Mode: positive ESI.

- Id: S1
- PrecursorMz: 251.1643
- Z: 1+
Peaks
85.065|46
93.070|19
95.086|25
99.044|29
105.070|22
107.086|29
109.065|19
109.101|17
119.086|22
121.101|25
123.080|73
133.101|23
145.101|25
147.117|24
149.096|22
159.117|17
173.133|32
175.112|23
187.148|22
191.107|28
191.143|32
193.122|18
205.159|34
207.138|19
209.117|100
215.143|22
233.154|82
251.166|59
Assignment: Ion formula C15H23O3+; adduct and structure open. Estimated probability 1.00. It comes off at 8.6 min.
Annotated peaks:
85.065 C5H9O+
93.070 C7H9+
95.086 C7H11+
99.044 C5H7O2+
105.070 C8H9+
107.086 C8H11+
109.065 C7H9O+
109.101 C8H13+
119.086 C9H11+
121.101 C9H13+
123.080 C8H11O+
133.101 C10H13+
145.101 C11H13+
147.117 C11H15+
149.096 C10H13O+
159.117 C12H15+ (C3H8O3 lost)
173.133 C13H17+ (C2H6O3 lost)
175.112 C12H15O+ (C3H8O2 lost)
187.148 C14H19+ (CH2O2 + H2O lost)
191.107 C12H15O2+ (C3H8O lost)
191.143 C13H19O+ (C2H4O2 lost)
193.122 C12H17O2+ (C3H6O lost)
205.159 C14H21O+ (CH2O2 lost)
207.138 C13H19O2+ (C2H4O lost)
209.117 C12H17O3+ (C3H6 lost)
215.143 C15H19O+ (2 H2O lost)
233.154 C15H21O2+ (H2O lost)
251.166 precursor

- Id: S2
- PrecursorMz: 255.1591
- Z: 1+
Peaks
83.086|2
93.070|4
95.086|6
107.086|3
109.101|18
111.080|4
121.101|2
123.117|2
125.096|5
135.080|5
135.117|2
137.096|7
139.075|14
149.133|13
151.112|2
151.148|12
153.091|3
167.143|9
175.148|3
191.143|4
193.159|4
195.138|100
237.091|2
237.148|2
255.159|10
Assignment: Ion formula C14H23O4+; adduct and structure open. Estimated probability 0.99. It comes off at 8.6 min.
Annotated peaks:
95.086 C7H11+
109.101 C8H13+
125.096 C8H13O+
135.080 C9H11O+
137.096 C9H13O+
139.075 C8H11O2+
149.133 C11H17+
151.148 C11H19+
167.143 C11H19O+ (C3H4O3 lost)
191.143 C13H19O+ (CH2O2 + H2O lost)
193.159 C13H21O+ (CH2O3 lost)
195.138 C12H19O2+ (C2H4O2 lost)
255.159 precursor

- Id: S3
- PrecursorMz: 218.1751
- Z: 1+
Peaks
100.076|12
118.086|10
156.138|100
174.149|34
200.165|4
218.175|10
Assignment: Ion formula C11H24NO3+; adduct and structure open. Estimated probability 1.00. It comes off at 8.7 min.
Annotated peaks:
100.076 C5H10NO+
118.086 C5H12NO2+
156.138 C9H18NO+ (C2H6O2 lost)
174.149 C9H20NO2+ (C2H4O lost)
200.165 C11H22NO2+ (H2O lost)
218.175 precursor

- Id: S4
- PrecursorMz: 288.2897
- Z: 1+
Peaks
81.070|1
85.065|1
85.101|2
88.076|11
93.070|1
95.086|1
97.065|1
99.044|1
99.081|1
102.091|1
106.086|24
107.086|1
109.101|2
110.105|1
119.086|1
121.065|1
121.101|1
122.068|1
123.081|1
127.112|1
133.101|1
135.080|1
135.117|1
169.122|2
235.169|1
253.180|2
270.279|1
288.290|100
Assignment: Ion formula C17H38NO2+; adduct and structure open. Estimated probability 0.99. It comes off at 8.7 min.
Annotated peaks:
85.101 C6H13+
95.086 C7H11+
109.101 C8H13+
288.290 precursor

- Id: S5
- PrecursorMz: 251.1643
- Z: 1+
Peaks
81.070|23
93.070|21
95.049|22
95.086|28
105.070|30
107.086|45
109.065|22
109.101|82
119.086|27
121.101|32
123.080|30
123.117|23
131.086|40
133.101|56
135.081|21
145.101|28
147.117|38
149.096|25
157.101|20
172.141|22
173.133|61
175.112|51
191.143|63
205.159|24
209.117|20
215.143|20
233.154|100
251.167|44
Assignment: Ion formula C15H23O3+; adduct and structure open. Estimated probability 1.00. It comes off at 8.7 min.
Annotated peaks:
81.070 C6H9+
93.070 C7H9+
95.049 C6H7O+
95.086 C7H11+
105.070 C8H9+
107.086 C8H11+
109.065 C7H9O+
109.101 C8H13+
119.086 C9H11+
121.101 C9H13+
123.080 C8H11O+
123.117 C9H15+
131.086 C10H11+
133.101 C10H13+
135.081 C9H11O+
145.101 C11H13+
147.117 C11H15+
149.096 C10H13O+
157.101 C12H13+ (C3H10O3 lost)
173.133 C13H17+ (C2H6O3 lost)
175.112 C12H15O+ (C3H8O2 lost)
191.143 C13H19O+ (C2H4O2 lost)
205.159 C14H21O+ (CH2O2 lost)
209.117 C12H17O3+ (C3H6 lost)
215.143 C15H19O+ (2 H2O lost)
233.154 C15H21O2+ (H2O lost)
251.167 precursor

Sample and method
Source given for the study: environmental samples
Mass spectrometer: Q Exactive
Study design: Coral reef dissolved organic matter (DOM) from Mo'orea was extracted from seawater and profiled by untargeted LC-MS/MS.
Setting: coral reef, Mo'orea
Method: Q Exactive LC-MS/MS, PPL extract
Material: seawater DOM (PPL extract)
Project: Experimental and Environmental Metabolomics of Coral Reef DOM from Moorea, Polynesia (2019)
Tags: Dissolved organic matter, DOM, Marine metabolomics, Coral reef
